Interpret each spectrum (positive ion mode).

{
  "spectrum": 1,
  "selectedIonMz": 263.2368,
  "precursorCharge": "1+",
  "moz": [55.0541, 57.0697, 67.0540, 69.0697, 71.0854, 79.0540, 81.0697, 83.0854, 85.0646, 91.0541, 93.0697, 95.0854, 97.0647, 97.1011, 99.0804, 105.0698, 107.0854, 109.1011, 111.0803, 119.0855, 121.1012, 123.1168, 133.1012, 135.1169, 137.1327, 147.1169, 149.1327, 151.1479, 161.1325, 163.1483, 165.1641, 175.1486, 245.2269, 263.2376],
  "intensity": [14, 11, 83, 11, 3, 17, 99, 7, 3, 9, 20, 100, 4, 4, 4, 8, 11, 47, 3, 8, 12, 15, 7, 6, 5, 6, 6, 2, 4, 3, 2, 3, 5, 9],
  "label": ["C4H7+", "C4H9+", "C5H7+ (loss of C13H24O)", "C5H9+ (loss of C13H22O)", "", "C6H7+ (loss of C12H24O)", "C6H9+ (loss of C12H22O)", "C6H11+ (loss of C12H20O)", "", "C7H7+ (loss of C11H24O)", "C7H9+ (loss of C11H22O)", "C7H11+ (loss of C11H20O)", "", "", "C6H11O+ (loss of C12H20)", "C8H9+ (loss of C10H22O)", "C8H11+ (loss of C10H20O)", "C8H13+ (loss of C10H18O)", "", "C9H11+ (loss of C9H20O)", "C9H13+ (loss of C9H18O)", "C9H15+ (loss of C9H16O)", "C10H13+ (loss of C8H18O)", "C10H15+ (loss of C8H16O)", "C10H17+ (loss of C8H14O)", "C11H15+ (loss of C7H16O)", "C11H17+ (loss of C7H14O)", "", "C12H17+ (loss of C6H14O)", "", "", "", "C18H29+ (loss of H2O)", "C18H31O+ (precursor)"]
}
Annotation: Ion formula C18H31O+; adduct and structure open. Class: Fatty Acyls. Estimated probability 1.00. tR 655 s.

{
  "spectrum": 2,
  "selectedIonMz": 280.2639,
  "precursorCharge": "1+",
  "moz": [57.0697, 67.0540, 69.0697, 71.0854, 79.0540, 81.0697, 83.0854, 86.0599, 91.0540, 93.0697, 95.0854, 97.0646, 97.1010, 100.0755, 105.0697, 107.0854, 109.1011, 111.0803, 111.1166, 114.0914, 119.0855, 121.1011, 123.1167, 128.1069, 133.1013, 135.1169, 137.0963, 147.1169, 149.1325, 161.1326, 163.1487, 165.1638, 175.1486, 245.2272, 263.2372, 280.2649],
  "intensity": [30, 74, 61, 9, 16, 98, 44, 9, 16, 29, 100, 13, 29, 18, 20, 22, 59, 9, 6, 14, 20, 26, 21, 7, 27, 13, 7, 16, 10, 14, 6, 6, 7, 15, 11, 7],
  "label": ["C4H9+", "C5H7+", "C5H9+", "C5H11+", "C6H7+", "C6H9+ (loss of C12H25NO)", "C6H11+ (loss of C12H23NO)", "C4H8NO+ (loss of C14H26)", "C7H7+ (loss of C11H27NO)", "C7H9+ (loss of C11H25NO)", "C7H11+ (loss of C11H23NO)", "C6H9O+ (loss of C12H25N)", "C7H13+ (loss of C11H21NO)", "C5H10NO+ (loss of C13H24)", "C8H9+ (loss of C10H25NO)", "C8H11+ (loss of C10H23NO)", "C8H13+ (loss of C10H21NO)", "C7H11O+ (loss of C11H23N)", "C8H15+ (loss of C10H19NO)", "C6H12NO+ (loss of C12H22)", "C9H11+ (loss of C9H23NO)", "C9H13+ (loss of C9H21NO)", "C9H15+ (loss of C9H19NO)", "C7H14NO+ (loss of C11H20)", "C10H13+ (loss of C8H21NO)", "C10H15+ (loss of C8H19NO)", "C9H13O+ (loss of C9H21N)", "C11H15+ (loss of C7H19NO)", "C11H17+ (loss of C7H17NO)", "", "C12H19+ (loss of C6H15NO)", "C12H21+ (loss of C6H13NO)", "", "", "C18H31O+ (loss of NH3)", "C18H34NO+ (precursor)"]
}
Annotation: Ion formula C18H34NO+; adduct and structure open. Class: Fatty Acyls. Estimated probability 1.00. tR 624 s.

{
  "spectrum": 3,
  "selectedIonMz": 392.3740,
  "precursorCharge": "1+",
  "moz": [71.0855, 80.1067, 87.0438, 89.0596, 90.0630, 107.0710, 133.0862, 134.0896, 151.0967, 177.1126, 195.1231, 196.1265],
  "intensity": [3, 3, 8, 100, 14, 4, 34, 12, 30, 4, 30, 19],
  "label": ["", "", "C4H7O2+", "", "", "", "", "", "C6H15O4+", "", "", ""]
}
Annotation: Likely formula C22H46O4 ([M+NH4]+, ion C22H50NO4+). Estimated probability 0.94. tR 684 s.
Chance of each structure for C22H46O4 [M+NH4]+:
  2-[2-(2-hexadecoxyethoxy)ethoxy]ethanol, CCCCCCCCCCCCCCCCOCCOCCOCCO (0.50)
  none of these (0.50)

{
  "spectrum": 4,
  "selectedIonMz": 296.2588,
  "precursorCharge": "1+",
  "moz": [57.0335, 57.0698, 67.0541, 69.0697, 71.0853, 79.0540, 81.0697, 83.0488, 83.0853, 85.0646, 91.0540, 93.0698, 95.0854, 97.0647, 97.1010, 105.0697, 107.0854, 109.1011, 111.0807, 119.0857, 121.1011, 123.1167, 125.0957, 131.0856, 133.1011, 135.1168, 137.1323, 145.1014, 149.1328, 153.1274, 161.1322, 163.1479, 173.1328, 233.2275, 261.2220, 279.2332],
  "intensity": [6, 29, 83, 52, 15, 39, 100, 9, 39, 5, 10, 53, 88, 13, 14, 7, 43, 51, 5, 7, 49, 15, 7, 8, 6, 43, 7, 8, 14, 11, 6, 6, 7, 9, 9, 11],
  "label": ["C3H5O+", "C4H9+", "C5H7+", "C5H9+", "C5H11+", "C6H7+", "C6H9+", "C5H7O+", "C6H11+", "C5H9O+", "C7H7+", "C7H9+", "C7H11+", "C6H9O+ (loss of C12H25NO)", "C7H13+ (loss of C11H21NO2)", "C8H9+ (loss of C10H25NO2)", "C8H11+ (loss of C10H23NO2)", "C8H13+ (loss of C10H21NO2)", "C7H11O+ (loss of C11H23NO)", "C9H11+ (loss of C9H23NO2)", "C9H13+ (loss of C9H21NO2)", "C9H15+ (loss of C9H19NO2)", "C8H13O+ (loss of C10H21NO)", "C10H11+ (loss of C8H23NO2)", "C10H13+ (loss of C8H21NO2)", "C10H15+ (loss of C8H19NO2)", "C10H17+ (loss of C8H17NO2)", "C11H13+ (loss of C7H21NO2)", "C11H17+ (loss of C7H17NO2)", "C10H17O+ (loss of C8H17NO)", "C12H17+ (loss of C6H17NO2)", "C12H19+ (loss of C6H15NO2)", "", "", "C18H29O+ (loss of H2O + NH3)", ""]
}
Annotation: Ion formula C18H34NO2+; adduct and structure open. Estimated probability 1.00. tR 602 s.

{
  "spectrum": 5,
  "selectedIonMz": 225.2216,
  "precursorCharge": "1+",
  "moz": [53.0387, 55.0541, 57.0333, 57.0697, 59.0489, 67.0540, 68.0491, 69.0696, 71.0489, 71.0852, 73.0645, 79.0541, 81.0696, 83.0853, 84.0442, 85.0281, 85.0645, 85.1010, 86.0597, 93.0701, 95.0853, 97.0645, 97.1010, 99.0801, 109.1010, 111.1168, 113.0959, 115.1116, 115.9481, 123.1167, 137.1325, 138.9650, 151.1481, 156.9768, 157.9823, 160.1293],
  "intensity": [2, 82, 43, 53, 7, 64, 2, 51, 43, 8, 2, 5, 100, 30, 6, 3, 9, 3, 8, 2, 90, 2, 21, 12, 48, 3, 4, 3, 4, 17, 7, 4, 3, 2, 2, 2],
  "label": ["", "C4H7+ (loss of C11H22O)", "C3H5O+ (loss of C12H24)", "C4H9+ (loss of C11H20O)", "C3H7O+ (loss of C12H22)", "C5H7+ (loss of C10H22O)", "", "C5H9+ (loss of C10H20O)", "C4H7O+ (loss of C11H22)", "C5H11+ (loss of C10H18O)", "", "C6H7+ (loss of C9H22O)", "C6H9+ (loss of C9H20O)", "C6H11+ (loss of C9H18O)", "", "", "C5H9O+ (loss of C10H20)", "", "", "", "C7H11+ (loss of C8H18O)", "", "C7H13+ (loss of C8H16O)", "C6H11O+ (loss of C9H18)", "C8H13+ (loss of C7H16O)", "", "", "", "", "C9H15+ (loss of C6H14O)", "C10H17+ (loss of C5H12O)", "", "", "", "", ""]
}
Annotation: Ion formula C15H29O+; adduct and structure open. Estimated probability 1.00. tR 599 s.

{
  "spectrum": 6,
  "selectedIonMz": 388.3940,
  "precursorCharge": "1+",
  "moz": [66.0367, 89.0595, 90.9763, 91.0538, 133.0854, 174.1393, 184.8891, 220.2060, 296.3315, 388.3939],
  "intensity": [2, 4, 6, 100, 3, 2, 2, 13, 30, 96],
  "label": ["", "", "", "C7H7+", "", "", "", "C15H26N+ (loss of C12H24)", "C20H42N+ (loss of C7H8)", "C27H50N+ (precursor)"]
}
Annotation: [M]+ of C27H50N: N-Benzyldimethylstearyl ammonium, CCCCCCCCCCCCCCCCCC[N+](C)(C)Cc1ccccc1, or an isomer much like it. Estimated probability 0.97. tR 618 s.
Chance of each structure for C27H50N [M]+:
  N-Benzyldimethylstearyl ammonium, CCCCCCCCCCCCCCCCCC[N+](C)(C)Cc1ccccc1 (0.97)
  none of these (0.03)

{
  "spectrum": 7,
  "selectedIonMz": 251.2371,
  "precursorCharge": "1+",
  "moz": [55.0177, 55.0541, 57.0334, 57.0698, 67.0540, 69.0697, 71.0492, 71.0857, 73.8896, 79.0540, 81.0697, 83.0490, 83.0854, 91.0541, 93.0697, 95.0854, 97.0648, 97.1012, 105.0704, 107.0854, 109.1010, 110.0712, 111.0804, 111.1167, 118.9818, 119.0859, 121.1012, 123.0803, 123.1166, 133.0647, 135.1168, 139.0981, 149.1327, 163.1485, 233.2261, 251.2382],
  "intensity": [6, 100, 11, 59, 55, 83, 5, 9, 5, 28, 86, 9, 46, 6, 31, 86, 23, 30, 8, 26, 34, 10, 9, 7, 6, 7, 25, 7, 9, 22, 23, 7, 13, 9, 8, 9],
  "label": ["C3H3O+ (loss of C14H28)", "C4H7+ (loss of C13H24O)", "C3H5O+ (loss of C14H26)", "C4H9+ (loss of C13H22O)", "C5H7+ (loss of C12H24O)", "C5H9+ (loss of C12H22O)", "C4H7O+ (loss of C13H24)", "C5H11+ (loss of C12H20O)", "", "C6H7+ (loss of C11H24O)", "C6H9+ (loss of C11H22O)", "C5H7O+ (loss of C12H24)", "C6H11+ (loss of C11H20O)", "C7H7+ (loss of C10H24O)", "C7H9+ (loss of C10H22O)", "C7H11+ (loss of C10H20O)", "C6H9O+ (loss of C11H22)", "C7H13+ (loss of C10H18O)", "C8H9+ (loss of C9H22O)", "C8H11+ (loss of C9H20O)", "C8H13+ (loss of C9H18O)", "", "C7H11O+ (loss of C10H20)", "C8H15+ (loss of C9H16O)", "", "C9H11+ (loss of C8H20O)", "C9H13+ (loss of C8H18O)", "C8H11O+ (loss of C9H20)", "C9H15+ (loss of C8H16O)", "", "C10H15+ (loss of C7H16O)", "", "C11H17+ (loss of C6H14O)", "C12H19+ (loss of C5H12O)", "C17H29+ (loss of H2O)", "C17H31O+ (precursor)"]
}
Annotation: Ion formula C17H31O+; adduct and structure open. Estimated probability 1.00. tR 605 s.

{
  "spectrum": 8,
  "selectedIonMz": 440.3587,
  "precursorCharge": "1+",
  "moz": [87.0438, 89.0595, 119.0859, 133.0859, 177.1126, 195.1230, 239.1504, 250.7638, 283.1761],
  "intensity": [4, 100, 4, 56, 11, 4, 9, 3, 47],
  "label": ["", "C4H9O2+", "", "C6H13O3+", "C8H17O4+", "C8H19O5+", "", "", ""]
}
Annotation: Likely formula C22H46O7 ([M+NH4]+, ion C22H50NO7+). Estimated probability 0.99. tR 607 s.
Chance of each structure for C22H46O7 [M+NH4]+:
  CCCCCCCCC(C)OCCOCCOCCOCCOCCOCCO (in silico) (0.10)
  CCCCCC(CCCC)OCCOCCOCCOCCOCCOCCO (0.08)
  CCCCCCC(CCC)OCCOCCOCCOCCOCCOCCO (0.06)
  CCCCCCCCCCOCCOCCOCCOCCOCCOCCO (0.04)
  CCCCCCCC(CC)OCCOCCOCCOCCOCCOCCO (in silico) (0.04)
  none of these (0.68)

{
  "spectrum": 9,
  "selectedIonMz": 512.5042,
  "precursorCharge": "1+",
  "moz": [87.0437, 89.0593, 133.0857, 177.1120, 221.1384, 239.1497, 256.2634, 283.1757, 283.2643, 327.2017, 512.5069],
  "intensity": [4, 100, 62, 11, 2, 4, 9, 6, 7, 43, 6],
  "label": ["", "", "", "", "", "", "C16H34NO+", "", "", "", "C32H66NO3+ (precursor)"]
}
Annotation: Ion formula C32H66NO3+; adduct and structure open. Estimated probability 0.95. tR 640 s.

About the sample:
Species: Amycolatopsis japonicum
Instrument: Orbitrap ID-X
Preparation in this study: Agar plate cultures sampled spatially; non-targeted LC-MS/MS on Orbitrap ID-X.
Genotype: EDDS gene deletion mutant
Setting: agar plate
Data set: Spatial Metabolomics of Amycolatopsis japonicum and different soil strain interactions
